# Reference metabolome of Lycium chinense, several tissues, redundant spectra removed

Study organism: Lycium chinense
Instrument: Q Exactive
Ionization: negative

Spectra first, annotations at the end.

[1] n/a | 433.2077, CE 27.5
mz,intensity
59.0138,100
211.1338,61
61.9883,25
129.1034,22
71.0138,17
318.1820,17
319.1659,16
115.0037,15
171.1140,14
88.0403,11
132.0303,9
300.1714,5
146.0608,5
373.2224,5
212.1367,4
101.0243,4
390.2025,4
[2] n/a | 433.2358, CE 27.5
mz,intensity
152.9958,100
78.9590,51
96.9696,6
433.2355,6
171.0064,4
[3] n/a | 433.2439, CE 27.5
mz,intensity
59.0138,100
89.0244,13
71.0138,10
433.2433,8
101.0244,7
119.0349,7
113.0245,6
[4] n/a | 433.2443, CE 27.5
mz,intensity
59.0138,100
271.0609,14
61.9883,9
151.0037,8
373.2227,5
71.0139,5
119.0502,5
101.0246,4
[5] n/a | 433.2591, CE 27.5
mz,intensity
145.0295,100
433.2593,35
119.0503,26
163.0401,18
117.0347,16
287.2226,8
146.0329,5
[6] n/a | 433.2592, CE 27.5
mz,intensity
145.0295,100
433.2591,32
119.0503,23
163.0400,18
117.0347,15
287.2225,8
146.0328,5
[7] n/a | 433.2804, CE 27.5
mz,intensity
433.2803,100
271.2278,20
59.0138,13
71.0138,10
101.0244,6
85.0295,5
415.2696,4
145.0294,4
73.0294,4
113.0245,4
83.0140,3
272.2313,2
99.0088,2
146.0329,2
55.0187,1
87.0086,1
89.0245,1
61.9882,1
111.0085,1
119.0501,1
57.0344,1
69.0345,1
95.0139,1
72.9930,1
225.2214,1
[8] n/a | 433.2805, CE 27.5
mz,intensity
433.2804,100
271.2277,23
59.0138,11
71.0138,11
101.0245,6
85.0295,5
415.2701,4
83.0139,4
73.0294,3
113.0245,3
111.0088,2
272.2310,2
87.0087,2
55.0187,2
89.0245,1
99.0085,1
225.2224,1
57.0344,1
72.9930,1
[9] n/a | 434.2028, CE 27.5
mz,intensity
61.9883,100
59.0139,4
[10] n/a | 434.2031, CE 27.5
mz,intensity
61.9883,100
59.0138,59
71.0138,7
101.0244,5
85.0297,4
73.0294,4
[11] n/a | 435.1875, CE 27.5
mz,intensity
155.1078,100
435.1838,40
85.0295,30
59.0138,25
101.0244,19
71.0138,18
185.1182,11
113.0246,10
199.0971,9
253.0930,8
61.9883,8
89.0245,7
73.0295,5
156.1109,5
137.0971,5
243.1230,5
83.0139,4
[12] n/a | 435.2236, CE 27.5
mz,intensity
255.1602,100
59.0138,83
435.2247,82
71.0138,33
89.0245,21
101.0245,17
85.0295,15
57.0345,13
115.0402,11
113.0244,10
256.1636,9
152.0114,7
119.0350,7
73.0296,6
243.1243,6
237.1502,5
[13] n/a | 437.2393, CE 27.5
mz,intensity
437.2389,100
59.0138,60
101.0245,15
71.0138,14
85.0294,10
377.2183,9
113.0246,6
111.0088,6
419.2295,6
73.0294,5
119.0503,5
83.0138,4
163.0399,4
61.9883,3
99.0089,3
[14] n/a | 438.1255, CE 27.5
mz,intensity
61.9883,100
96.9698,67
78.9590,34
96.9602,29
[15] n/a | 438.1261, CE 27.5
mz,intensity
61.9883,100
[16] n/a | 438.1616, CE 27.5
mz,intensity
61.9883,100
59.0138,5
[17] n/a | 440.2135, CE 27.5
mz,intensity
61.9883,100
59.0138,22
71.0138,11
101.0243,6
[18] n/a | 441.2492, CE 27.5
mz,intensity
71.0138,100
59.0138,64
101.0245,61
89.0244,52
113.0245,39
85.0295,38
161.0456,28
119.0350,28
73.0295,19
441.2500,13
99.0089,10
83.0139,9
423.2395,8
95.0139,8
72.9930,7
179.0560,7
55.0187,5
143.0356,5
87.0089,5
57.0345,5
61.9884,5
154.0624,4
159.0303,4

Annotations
1 (433.2077): Composition C20H33O10-; not identified further.
Peak formulas, by exact mass: m/z 59.0138 C2H3O2-; m/z 71.0138 C3H3O2-; m/z 101.0243 C4H5O3-; m/z 115.0037 C4H3O4-; m/z 211.1338 C12H19O3-
2 (433.2358): Ion C21H38O7P-, likely [M-H]- of C21H39O7P; structure open. Class: Glycerophospholipids.
Peak formulas, by exact mass: m/z 78.9590 O3P-; m/z 96.9696 H2O4P-; m/z 152.9958 C3H6O5P-; m/z 171.0064 C3H8O6P-; m/z 433.2355 C21H38O7P- (precursor)
3 (433.2439): Composition C21H37O9-; not identified further.
Peak formulas, by exact mass: m/z 59.0138 C2H3O2-; m/z 71.0138 C3H3O2-; m/z 89.0244 C3H5O3-; m/z 101.0244 C4H5O3-; m/z 113.0245 C5H5O3-; m/z 119.0349 C4H7O4-; m/z 433.2433 C21H37O9- (precursor)
4 (433.2443): Composition C21H37O9-; not identified further.
Peak formulas, by exact mass: m/z 59.0138 C2H3O2-; m/z 71.0139 C3H3O2-; m/z 101.0246 C4H5O3-; m/z 119.0502 C8H7O-
5 (433.2591): Ion C25H37O6-, likely [M-H]- of C25H38O6; structure open. (p = 0.99).
Peak formulas, by exact mass: m/z 117.0347 C8H5O-; m/z 119.0503 C8H7O-; m/z 145.0295 C9H5O2-; m/z 163.0401 C9H7O3-; m/z 287.2226 C16H31O4- loss of C9H6O2; m/z 433.2593 C25H37O6- (precursor)
Ranked candidates for C25H38O6 [M-H]-: O=C(O)CCCCCCCC(O)CCCCCCCOC(=O)C=Cc1ccc(O)cc1 (in silico), p=4%; O=C(O)CCCCCCCCC(O)CCCCCCOC(=O)C=Cc1ccc(O)cc1 (in silico), p=4%; O=C(O)CCCCCCCCC(CCCCCCO)OC(=O)C=Cc1ccc(O)cc1 (in silico), p=3%; not listed, p=89%
6 (433.2592): Ion C25H37O6-, likely [M-H]- of C25H38O6; structure open. (p = 0.99).
Peak formulas, by exact mass: m/z 117.0347 C8H5O-; m/z 119.0503 C8H7O-; m/z 145.0295 C9H5O2-; m/z 163.0400 C9H7O3-; m/z 433.2591 C25H37O6- (precursor)
Ranked candidates for C25H38O6 [M-H]-: O=C(O)CCCCCCCC(O)CCCCCCCOC(=O)C=Cc1ccc(O)cc1 (in silico), p=4%; O=C(O)CCCCCCCCC(O)CCCCCCOC(=O)C=Cc1ccc(O)cc1 (in silico), p=4%; O=C(O)CCCCCCCCC(CCCCCCO)OC(=O)C=Cc1ccc(O)cc1 (in silico), p=3%; not listed, p=89%
7 (433.2804): Ion C22H41O8-, likely [M-H]- of C22H42O8; structure open. (p = 0.97).
Peak formulas, by exact mass: m/z 55.0187 C3H3O-; m/z 57.0344 C3H5O-; m/z 59.0138 C2H3O2-; m/z 69.0345 C4H5O-; m/z 71.0138 C3H3O2-; m/z 72.9930 C2HO3-; m/z 73.0294 C3H5O2-; m/z 83.0140 C4H3O2-; m/z 85.0295 C4H5O2-; m/z 87.0086 C3H3O3-; m/z 89.0245 C3H5O3-; m/z 95.0139 C5H3O2-; m/z 99.0088 C4H3O3-; m/z 101.0244 C4H5O3-; m/z 111.0085 C5H3O3-; m/z 113.0245 C5H5O3-; m/z 119.0501 C8H7O-; m/z 145.0294 C9H5O2-; m/z 271.2278 C16H31O3- loss of C6H10O5; m/z 433.2803 C22H41O8- (precursor)
Ranked candidates for C22H42O8 [M-H]-: 16-(beta-glucopyranosyloxy)hexadecanoic acid, O=C(O)CCCCCCCCCCCCCCCOC1OC(CO)C(O)C(O)C1O, p=11%; CCCCCCCCCCCCCCC(OC1OC(CO)C(O)C(O)C1O)C(=O)O (in silico), p=3%; not listed, p=86%
8 (433.2805): Ion C22H41O8-, likely [M-H]- of C22H42O8; structure open.
Peak formulas, by exact mass: m/z 55.0187 C3H3O-; m/z 57.0344 C3H5O-; m/z 59.0138 C2H3O2-; m/z 71.0138 C3H3O2-; m/z 72.9930 C2HO3-; m/z 73.0294 C3H5O2-; m/z 83.0139 C4H3O2-; m/z 85.0295 C4H5O2-; m/z 87.0087 C3H3O3-; m/z 89.0245 C3H5O3-; m/z 99.0085 C4H3O3-; m/z 101.0245 C4H5O3-; m/z 111.0088 C5H3O3-; m/z 113.0245 C5H5O3-; m/z 225.2224 C15H29O-; m/z 271.2277 C16H31O3- loss of C6H10O5; m/z 415.2701 C22H39O7- loss of H2O; m/z 433.2804 C22H41O8- (precursor)
Ranked candidates for C22H42O8 [M-H]-: 16-(beta-glucopyranosyloxy)hexadecanoic acid, O=C(O)CCCCCCCCCCCCCCCOC1OC(CO)C(O)C(O)C1O, p=11%; CCCCCCCCCCCCCCC(OC1OC(CO)C(O)C(O)C1O)C(=O)O (in silico), p=3%; not listed, p=86%
9 (434.2028): Unassigned.
10 (434.2031): Formula only (level 4): ion C19H32NO10-; adduct uncertain.
Peak formulas, by exact mass: m/z 59.0138 C2H3O2-; m/z 71.0138 C3H3O2-; m/z 73.0294 C3H5O2-; m/z 85.0297 C4H5O2-; m/z 101.0244 C4H5O3-
11 (435.1875): Ion C19H31O11-, likely [M-H]- of C19H32O11; structure open.
Peak formulas, by exact mass: m/z 59.0138 C2H3O2-; m/z 71.0138 C3H3O2-; m/z 73.0295 C3H5O2-; m/z 83.0139 C4H3O2-; m/z 85.0295 C4H5O2-; m/z 89.0245 C3H5O3-; m/z 101.0244 C4H5O3-; m/z 113.0246 C5H5O3-; m/z 137.0971 C9H13O-; m/z 155.1078 C9H15O2-; m/z 185.1182 C10H17O3-; m/z 253.0930 C9H17O8- loss of C10H14O3; m/z 435.1838 C19H31O11- (precursor)
12 (435.2236): Ion C20H35O10-, likely [M-H]- of C20H36O10; structure open. (p = 0.95).
Peak formulas, by exact mass: m/z 57.0345 C3H5O-; m/z 59.0138 C2H3O2-; m/z 71.0138 C3H3O2-; m/z 73.0296 C3H5O2-; m/z 85.0295 C4H5O2-; m/z 89.0245 C3H5O3-; m/z 101.0245 C4H5O3-; m/z 113.0244 C5H5O3-; m/z 115.0402 C5H7O3-; m/z 119.0350 C4H7O4-; m/z 237.1502 C14H21O3- loss of C6H14O7; m/z 243.1243 C12H19O5- loss of C8H16O5; m/z 255.1602 C14H23O4- loss of C6H12O6; m/z 435.2247 C20H35O10- (precursor)
13 (437.2393): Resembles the [M+CH3COO]- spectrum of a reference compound (CC(O)C=CC1C(C)C(OC2OC(CO)C(O)C(O)C2O)C(O)CC1(C)C, m/z 449.2392); the precursor differs by -C. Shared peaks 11, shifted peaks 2. That gives C18H34O8 ([M+CH3COO]-). The scaffold is a hypothesis.
Peak formulas, by exact mass: m/z 59.0138 C2H3O2-; m/z 71.0138 C3H3O2-; m/z 73.0294 C3H5O2-; m/z 83.0138 C4H3O2-; m/z 85.0294 C4H5O2-; m/z 99.0089 C4H3O3-; m/z 101.0245 C4H5O3-; m/z 113.0246 C5H5O3-; m/z 377.2183 C18H33O8- loss of C2H4O2; m/z 437.2389 C20H37O10- (precursor)
14 (438.1255): No annotation.
15 (438.1261): Precursor ion composition C16H24NO13-; no structure assigned.
16 (438.1616): Level 4: C17H28NO12-.
Peak formulas, by exact mass: m/z 59.0138 C2H3O2-
17 (440.2135): Level 4: C18H34NO11-.
Peak formulas, by exact mass: m/z 59.0138 C2H3O2-; m/z 71.0138 C3H3O2-; m/z 101.0243 C4H5O3-
18 (441.2492): Ion C23H37O8-, likely [M-H]- of C23H38O8; structure open. (p = 0.97).
Peak formulas, by exact mass: m/z 55.0187 C3H3O-; m/z 57.0345 C3H5O-; m/z 59.0138 C2H3O2-; m/z 71.0138 C3H3O2-; m/z 72.9930 C2HO3-; m/z 73.0295 C3H5O2-; m/z 83.0139 C4H3O2-; m/z 85.0295 C4H5O2-; m/z 87.0089 C3H3O3-; m/z 89.0244 C3H5O3-; m/z 95.0139 C5H3O2-; m/z 99.0089 C4H3O3-; m/z 101.0245 C4H5O3-; m/z 113.0245 C5H5O3-; m/z 119.0350 C4H7O4-; m/z 143.0356 C6H7O4-; m/z 159.0303 C6H7O5-; m/z 161.0456 C6H9O5-; m/z 179.0560 C6H11O6-; m/z 423.2395 C23H35O7- loss of H2O; m/z 441.2500 C23H37O8- (precursor)
